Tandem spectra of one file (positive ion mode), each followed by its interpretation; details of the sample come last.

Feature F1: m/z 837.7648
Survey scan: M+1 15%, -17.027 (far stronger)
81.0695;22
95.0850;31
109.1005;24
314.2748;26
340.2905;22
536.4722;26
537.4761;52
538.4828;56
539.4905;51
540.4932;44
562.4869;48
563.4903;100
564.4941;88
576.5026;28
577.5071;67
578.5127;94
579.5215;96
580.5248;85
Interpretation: The ion is C51H101N2O6+. Another ion of the same compound would help confirm this. Observed at 886 s. CE 27.

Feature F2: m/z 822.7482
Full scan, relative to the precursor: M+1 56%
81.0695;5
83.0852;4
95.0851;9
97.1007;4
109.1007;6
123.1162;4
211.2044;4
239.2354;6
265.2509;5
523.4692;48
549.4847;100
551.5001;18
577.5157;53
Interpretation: C51H100NO6+; most likely C51H96O6 as [M+NH4]+. No structure assigned. Class: Glycerolipids. Observed at 887 s. CE 27.

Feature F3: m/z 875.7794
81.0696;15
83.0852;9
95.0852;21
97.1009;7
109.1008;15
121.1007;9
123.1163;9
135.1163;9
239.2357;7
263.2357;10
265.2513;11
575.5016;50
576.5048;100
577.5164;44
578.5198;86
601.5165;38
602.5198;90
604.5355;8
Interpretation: The ion is C54H103N2O6+. Another ion of the same compound would help confirm this. Observed at 887 s. CE 27.

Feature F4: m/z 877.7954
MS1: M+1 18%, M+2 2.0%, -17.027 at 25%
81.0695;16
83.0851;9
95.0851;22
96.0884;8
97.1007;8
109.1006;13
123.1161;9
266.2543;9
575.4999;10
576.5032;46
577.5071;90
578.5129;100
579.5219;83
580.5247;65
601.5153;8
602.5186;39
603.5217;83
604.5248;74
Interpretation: The ion is C54H105N2O6+. Another ion of the same compound would help confirm this. Observed at 898 s. CE 27.

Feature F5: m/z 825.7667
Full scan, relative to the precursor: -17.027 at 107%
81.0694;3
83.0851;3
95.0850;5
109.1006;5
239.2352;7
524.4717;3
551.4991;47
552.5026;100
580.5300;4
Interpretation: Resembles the [M+NH4]+ spectrum of TG 46:0 (m/z 796.7389); the precursor differs by +CH3N. Ion C50H101N2O6+, neutral C50H97NO6. The scaffold is a hypothesis. Observed at 903 s. CE 27.

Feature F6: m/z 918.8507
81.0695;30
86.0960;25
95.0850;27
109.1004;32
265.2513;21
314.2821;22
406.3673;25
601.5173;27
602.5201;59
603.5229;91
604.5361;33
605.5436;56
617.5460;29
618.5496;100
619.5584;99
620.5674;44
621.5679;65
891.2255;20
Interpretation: The ion is C58H112NO6+. Class: Glycerolipids. Observed at 910 s. CE 27.

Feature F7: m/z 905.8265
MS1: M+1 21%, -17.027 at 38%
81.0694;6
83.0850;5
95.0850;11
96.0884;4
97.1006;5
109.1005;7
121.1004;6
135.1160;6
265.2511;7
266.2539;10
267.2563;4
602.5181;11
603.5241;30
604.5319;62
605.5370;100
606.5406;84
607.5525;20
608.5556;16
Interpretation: The ion is C56H109N2O6+. Another ion of the same compound would help confirm this. Observed at 911 s. CE 27.

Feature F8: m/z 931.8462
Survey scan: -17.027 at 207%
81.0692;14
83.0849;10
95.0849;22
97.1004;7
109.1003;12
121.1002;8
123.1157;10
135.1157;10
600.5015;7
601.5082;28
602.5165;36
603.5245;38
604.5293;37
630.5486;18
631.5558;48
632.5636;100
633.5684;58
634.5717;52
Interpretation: The ion is C58H111N2O6+. Another ion of the same compound would help confirm this. Observed at 917 s. CE 27.

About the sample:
Organism or sample type: Helicoverpa armigera
Instrument: Thermo Fusion Tribrid Orbitrap
Medium: artificial diet
Treatment: artificial diet (control)
Time: late response (48 h)
Material: whole larvae
Method: positive mode
Sample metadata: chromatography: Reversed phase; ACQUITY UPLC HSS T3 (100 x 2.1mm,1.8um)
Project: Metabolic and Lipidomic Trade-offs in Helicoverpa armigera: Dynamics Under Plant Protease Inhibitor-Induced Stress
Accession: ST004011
